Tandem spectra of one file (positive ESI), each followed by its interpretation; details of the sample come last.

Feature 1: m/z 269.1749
81.0701,78 [C6H9+] 95.0856,54 [C7H11+] 97.0648,28 [C6H9O+] 105.0699,40 [C8H9+]
107.0856,70 [C8H11+] 109.0648,49 [C7H9O+] 109.1013,44 [C8H13+] 119.0857,81 [C9H11+]
121.1013,31 [C9H13+] 133.1013,29 [C10H13+] 135.1169,50 [C10H15+] 145.1012,30 [C11H13+]
157.1011,29 [C12H13+] 161.1328,100 [C12H17+] 177.1275,38 [C12H17O+] 179.1431,51 [C12H19O+]
187.1481,28 [C14H19+] 215.1430,42 [C15H19O+] 221.1539,52 [C14H21O2+] 224.0916,49
233.1542,54 [C15H21O2+] 251.1642,49 [C15H23O3+]
Which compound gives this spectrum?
The ion is C15H25O4+. It comes off at 533 s.

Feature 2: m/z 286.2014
81.0700,61 [C6H9+] 95.0855,24 [C7H11+] 97.0649,24 [C6H9O+] 105.0699,32 [C8H9+]
107.0858,50 [C8H11+] 109.0648,42 [C7H9O+] 109.1013,32 [C8H13+] 119.0856,37 [C9H11+]
125.0598,20 [C7H9O2+] 135.1171,36 [C10H15+] 145.1009,25 [C11H13+] 161.1326,79 [C12H17+]
177.1280,32 [C12H17O+] 179.1432,57 [C12H19O+] 185.1327,20 [C14H17+] 187.1483,25 [C14H19+]
203.1430,20 [C14H19O+] 215.1439,40 [C15H19O+] 221.1538,100 [C14H21O2+] 233.1537,74 [C15H21O2+]
251.1645,47 [C15H23O3+] 269.1747,70 [C15H25O4+]
Which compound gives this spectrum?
Ion C15H28NO4+, likely [M+NH4]+ of C15H24O4; structure open. It comes off at 534 s.

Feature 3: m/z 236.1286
120.0808,100 [C8H10N+ phenylalanine immonium] 131.0490,2 [C9H7O+] 159.0653,16 166.0863,54 [C9H12NO2+]
190.1231,3 [C12H16NO+] 236.1280,2 [C13H18NO3+ (precursor)]
Annotation?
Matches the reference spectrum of Phe-C4:0. Formula C13H17NO3, ion [M+H]+, structure CCCC(=O)NC(Cc1ccccc1)C(=O)O. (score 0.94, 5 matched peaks). It comes off at 534 s.

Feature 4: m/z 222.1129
82.0653,47 [C5H8N+] 94.0653,24 [C6H8N+] 95.0494,10 [C6H7O+] 110.0601,42 [C6H8NO+]
113.0600,12 [C6H9O2+] 119.0494,3 138.0550,100 [C7H8NO2+] 148.1121,38 [C10H14N+]
163.0755,3 176.1073,6 [C11H14NO+] 178.1226,6 [C11H16NO+] 194.1176,90 [C11H16NO2+]
222.1125,21 [C12H16NO3+ (precursor)]
Which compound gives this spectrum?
Ion C12H16NO3+, likely [M+H]+ of C12H15NO3; structure open. It comes off at 535 s.
Structure candidates for C12H15NO3 [M+H]+, most likely first: 29% CCC(C)C1C(=O)OCc2ccc(C=O)n21; 3% Cc1ccc(C=O)n1C1C(=O)OC(C)C1C (in silico); 68% something else

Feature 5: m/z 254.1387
138.0549,47 [C7H8NO2+] 144.0804,6 [C10H10N+] 152.0706,27 [C8H10NO2+] 162.1272,7 [C11H16N+]
178.1217,7 190.1224,14 [C12H16NO+] 194.1171,86 [C11H16NO2+] 199.8145,7
208.1331,100 [C12H18NO2+] 236.1283,74 [C13H18NO3+] 254.1385,77 [C13H20NO4+ (precursor)]
Identity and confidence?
Ion C13H20NO4+, likely [M+H]+ of C13H19NO4; structure open. It comes off at 537 s.

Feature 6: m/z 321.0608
78.0079,2 86.0959,2 99.0247,2 151.0083,3
189.0547,13 [C11H9O3+] 191.0339,17 [C10H7O4+] 217.0494,19 [C12H9O4+] 221.0453,3
239.0570,3 245.0444,76 [C13H9O5+] 247.0598,3 250.0910,3
257.0696,33 261.0395,68 [C13H9O6+] 275.0802,16 277.0705,100 [C14H13O6+]
321.0602,64 [C15H13O8+ (precursor)]
Which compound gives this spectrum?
Tentative composition C15H13O8+. It comes off at 546 s.

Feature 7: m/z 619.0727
171.9403,3 175.0394,13 202.2226,3 215.9063,3
241.0517,3 247.0234,53 [C12H7O6+] 261.0381,5 [C7H14ClO8+] 269.0445,100
285.0392,6 [C15H9O6+] 297.0392,18 301.0361,4 [C12H10FO8+] 313.0340,5
341.0287,3 373.0554,15 453.0605,14 481.0534,19 [C18H19ClFO12+]
497.0497,10 [C18H19ClFO13+] 513.0852,21 [C21H21O15+] 525.0472,20 [C15H22ClO18+] 557.0685,12 [C20H23ClFO15+]
601.0603,12 [C21H23ClFO17+] 619.0714,54 [C21H25ClFO18+ (precursor)]
Identity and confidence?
Best formula C21H24ClFO18 as [M+H]+; not identified further. It comes off at 558 s.

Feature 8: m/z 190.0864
130.0652,100 [C9H8N+] 172.0757,18 [C11H10NO+] 190.0862,11 [C11H12NO2+ (precursor)]
What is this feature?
Ion C11H12NO2+, likely [M+H]+ of C11H11NO2; structure open. It comes off at 563 s.
Structure candidates for C11H11NO2 [M+H]+, most likely first: 47% Indole-3-propionic acid, O=C(O)CCc1c[nH]c2ccccc12; 53% something else

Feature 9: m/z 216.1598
85.0649,17 [C5H9O+] 86.0965,100 [C5H12N+] 132.1019,77 [C6H14NO2+] 170.1536,4 [C10H20NO+]
Which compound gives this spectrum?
Ion C11H22NO3+, likely [M+H]+ of C11H21NO3; structure open. Likely class: Carboxylic acids and derivatives. It comes off at 563 s.
Structure candidates for C11H21NO3 [M+H]+, most likely first: 5% 4-methyl-2-(3-methylbutanoylamino)pentanoic acid, CC(C)CC(=O)NC(CC(C)C)C(=O)O (in silico); 5% 4-methyl-2-(2-methylbutanoylamino)pentanoic acid, CCC(C)C(=O)NC(CC(C)C)C(=O)O; 90% something else

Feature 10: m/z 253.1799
81.0700,64 [C6H9+] 93.0699,66 [C7H9+] 95.0855,48 [C7H11+] 105.0700,31 [C8H9+]
107.0855,100 [C8H11+] 109.0645,22 [C7H9O+] 109.1011,36 [C8H13+] 111.0803,88 [C7H11O+]
119.0856,49 [C9H11+] 123.0809,23 [C8H11O+] 133.1008,22 [C10H13+] 135.1169,23 [C10H15+]
137.1326,31 [C10H17+] 147.1169,21 [C11H15+] 157.1012,31 [C12H13+] 159.1172,29 [C12H15+]
161.1326,96 [C12H17+] 199.1482,50 [C15H19+] 205.1587,26 [C14H21O+] 217.1588,67 [C15H21O+]
235.1695,72 [C15H23O2+] 253.1789,32 [C15H25O3+ (precursor)]
Identity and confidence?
The ion is C15H25O3+. It comes off at 564 s.

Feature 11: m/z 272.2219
95.0856,4 109.1012,3 119.0856,4 135.1168,3
145.1012,3 161.1326,3 163.1482,2 175.1482,8 [C13H19+]
177.1638,4 191.1794,3 193.1587,100 [C13H21O+] 201.1637,10 [C15H21+]
219.1745,20 [C15H23O+] 237.1850,29 [C15H25O2+] 272.2220,4 [C15H30NO3+ (precursor)]
What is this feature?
The ion is C15H30NO3+. It comes off at 585 s.

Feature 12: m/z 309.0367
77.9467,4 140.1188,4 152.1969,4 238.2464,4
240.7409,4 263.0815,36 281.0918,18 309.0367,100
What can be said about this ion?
Not annotated. It comes off at 590 s.

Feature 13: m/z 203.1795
75.0884,2 79.9051,2 81.0701,9 [C6H9+] 84.9598,11
91.0541,2 [C7H7+] 95.0856,16 [C7H11+] 105.0699,27 [C8H9+] 107.0857,9 [C8H11+]
109.1013,12 [C8H13+] 119.0856,38 [C9H11+] 121.1009,5 [C9H13+] 133.1011,39 [C10H13+]
133.9880,3 143.9976,3 145.1011,4 [C11H13+] 147.1168,46 [C11H15+]
160.1241,3 161.1326,27 [C12H17+] 162.0074,10 175.1490,3 [C13H19+]
203.1797,100 [C15H23+ (precursor)]
Which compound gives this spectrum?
The ion is C15H23+. It comes off at 595 s.

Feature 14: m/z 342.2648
81.0701,9 [C6H9+] 84.0810,6 [C5H10N+] 95.0854,1 [C7H11+] 119.0977,1
123.1168,24 [C9H15+] 139.1118,1 140.1434,15 [C9H18N+] 146.1273,1
149.0003,1 203.1276,1 [C10H19O4+] 342.2641,100 [C19H36NO4+ (precursor)]
Identity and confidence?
The ion is C19H36NO4+. Likely class: Fatty Acyls. It comes off at 596 s.

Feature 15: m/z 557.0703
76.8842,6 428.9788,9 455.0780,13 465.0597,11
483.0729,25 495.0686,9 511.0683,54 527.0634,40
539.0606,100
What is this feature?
Not annotated. It comes off at 597 s.

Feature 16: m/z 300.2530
90.1187,3 95.0855,6 [C7H11+] 97.1008,3 107.0853,3
109.1014,6 [C8H13+] 119.0853,6 [C9H11+] 135.1170,5 [C10H15+] 145.1007,7 [C11H13+]
159.1164,7 [C12H15+] 161.1325,19 [C12H17+] 179.1436,6 189.1637,20 [C14H21+]
191.1793,7 [C14H23+] 201.1640,55 [C15H21+] 207.1744,5 [C14H23O+] 219.1744,57 [C15H23O+]
237.1850,100 [C15H25O2+] 255.1952,26 [C15H27O3+] 300.2533,13 [C17H34NO3+ (precursor)]
Which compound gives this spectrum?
Ion C17H34NO3+, likely [M+NH4]+ of C17H30O3; structure open. It comes off at 608 s.

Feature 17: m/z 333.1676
78.9902,4 81.0702,31 [C6H9+] 83.0101,4 [C2H4NaO2+] 109.0644,16 [C7H9O+]
251.0953,6 273.1459,100 [C15H22NaO3+] 277.0361,4 293.1273,5
333.1678,46 [C17H26NaO5+ (precursor)]
Identity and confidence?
Ion C17H26NaO5+, likely [M+Na]+ of C17H26O5; structure open. It comes off at 615 s.
Structure candidates for C17H26O5 [M+Na]+, most likely first: 12% CC(=O)OC1CCC2(CO2)C(C2(C)OC2CC=C(C)C)C1O; 88% something else

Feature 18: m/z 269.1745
81.0700,8 [C6H9+] 93.0699,5 [C7H9+] 95.0857,10 [C7H11+] 105.0701,15 [C8H9+]
107.0856,6 [C8H11+] 119.0856,6 [C9H11+] 131.0856,9 [C10H11+] 133.1012,3
145.1011,13 [C11H13+] 147.1170,13 [C11H15+] 159.1169,8 [C12H15+] 161.1328,3
177.1636,7 [C13H21+] 187.1482,100 [C14H19+] 205.1588,55 [C14H21O+] 215.1430,4
233.1537,23 [C15H21O2+] 251.1643,12 [C15H23O3+]
What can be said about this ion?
Ion C15H25O4+, likely [M+H]+ of C15H24O4; structure open. It comes off at 625 s.

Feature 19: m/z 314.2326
81.0705,7 [C6H9+] 91.0816,7 92.0128,6 95.0860,8 [C7H11+]
147.1163,12 [C11H15+] 184.9152,8 187.1483,100 [C14H19+] 205.1590,86 [C14H21O+]
233.1537,42 [C15H21O2+] 251.1642,47 [C15H23O3+] 269.1746,13 [C15H25O4+] 273.1455,42
286.8225,8
What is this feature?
Ion C17H32NO4+, likely [M+NH4]+ of C17H28O4; structure open. It comes off at 626 s.

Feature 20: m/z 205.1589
79.0543,4 81.0700,18 [C6H9+] 91.0542,15 [C7H7+] 93.0699,14 [C7H9+]
95.0856,21 [C7H11+] 97.0648,5 [C6H9O+] 105.0699,29 [C8H9+] 107.0856,13 [C8H11+]
109.1013,6 [C8H13+] 119.0854,9 [C9H11+] 121.1014,7 [C9H13+] 131.0855,21 [C10H11+]
133.1012,3 135.1166,4 145.1011,23 [C11H13+] 147.1168,33 [C11H15+]
159.1170,11 [C12H15+] 161.1321,9 [C12H17+] 177.1639,12 [C13H21+] 187.1481,100 [C14H19+]
205.1587,92 [C14H21O+ (precursor)]
Which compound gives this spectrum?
The ion is C14H21O+. Possibly an in-source product of scan 19. It comes off at 630 s.

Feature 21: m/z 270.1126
165.0700,9 [C13H9+] 180.0807,4 [C13H10N+] 182.0965,100 [C13H12N+] 210.0915,42 [C14H12NO+]
238.0870,2 242.1177,72 [C15H16NO2+]
What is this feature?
Ion C16H16NO3+, likely [M+H]+ of C16H15NO3; structure open. It comes off at 637 s.

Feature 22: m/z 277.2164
79.0544,7 [C6H7+] 81.0701,26 [C6H9+] 93.0698,18 [C7H9+] 95.0856,23 [C7H11+]
97.0645,4 [C6H9O+] 107.0856,18 [C8H11+] 109.1012,4 [C8H13+] 121.1011,22 [C9H13+]
133.1014,4 [C10H13+] 135.1169,42 [C10H15+] 145.1014,4 [C11H13+] 147.1171,5 [C11H15+]
149.1327,17 [C11H17+] 193.0497,6 259.2053,5 [C18H27O+] 277.2159,100 [C18H29O2+ (precursor)]
Annotation?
The ion is C18H29O2+. Likely class: Fatty Acyls. It comes off at 643 s.

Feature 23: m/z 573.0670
79.1028,3 105.1243,3 145.9707,3 239.7746,4
260.8939,4 261.0390,4 [C13H9O6+] 423.0488,4 429.0598,14 [C24H13O8+]
441.0611,18 [C25H13O8+] 457.0547,51 [C25H13O9+] 485.0504,100 495.0739,3
513.0452,24 541.0399,81
Annotation?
The ion is C29H17O13+. It comes off at 643 s.

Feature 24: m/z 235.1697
81.0701,18 [C6H9+] 93.0700,19 [C7H9+] 95.0856,30 [C7H11+] 97.0649,15 [C6H9O+]
105.0699,18 [C8H9+] 107.0855,32 [C8H11+] 111.0806,47 [C7H11O+] 119.0856,26 [C9H11+]
121.0651,15 [C8H9O+] 133.1012,20 [C10H13+] 147.0805,9 [C10H11O+] 147.1166,14 [C11H15+]
149.0961,15 [C10H13O+] 151.1119,100 [C10H15O+] 159.1171,9 [C12H15+] 161.0960,32 [C11H13O+]
161.1326,15 [C12H17+] 170.9577,26 175.1482,20 [C13H19+] 199.1485,22 [C15H19+]
217.1586,71 [C15H21O+] 235.1692,77 [C15H23O2+ (precursor)]
Best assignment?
The ion is C15H23O2+. It comes off at 647 s.

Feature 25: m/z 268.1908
81.0699,45 [C6H9+] 95.0855,17 [C7H11+] 107.0855,69 [C8H11+] 109.0649,40 [C7H9O+]
109.1012,28 [C8H13+] 119.0856,31 [C9H11+] 127.0753,57 [C7H11O2+] 145.0860,27 [C7H13O3+]
145.1011,40 [C11H13+] 159.1171,21 [C12H15+] 173.0963,21 [C12H13O+] 173.1324,25 [C13H17+]
177.1638,19 [C13H21+] 187.1482,45 [C14H19+] 195.1009,20 [C11H15O3+] 197.1324,28 [C15H17+]
203.1428,24 [C14H19O+] 205.1590,41 [C14H21O+] 215.1432,100 [C15H19O+] 233.1540,86 [C15H21O2+]
251.1636,38 [C15H23O3+] 268.1907,29 [C15H26NO3+ (precursor)]
What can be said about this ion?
Ion C15H26NO3+, likely [M+NH4]+ of C15H22O3; structure open. It comes off at 671 s.

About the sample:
Organism or sample type: Fusarium culmorum
Acquired on: Q-Exactive
Preparation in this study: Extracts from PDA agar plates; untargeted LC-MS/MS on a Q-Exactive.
Medium: PDA agar
Treatment: monoculture
Dataset: Fusarium - Serratia Interaction
MassIVE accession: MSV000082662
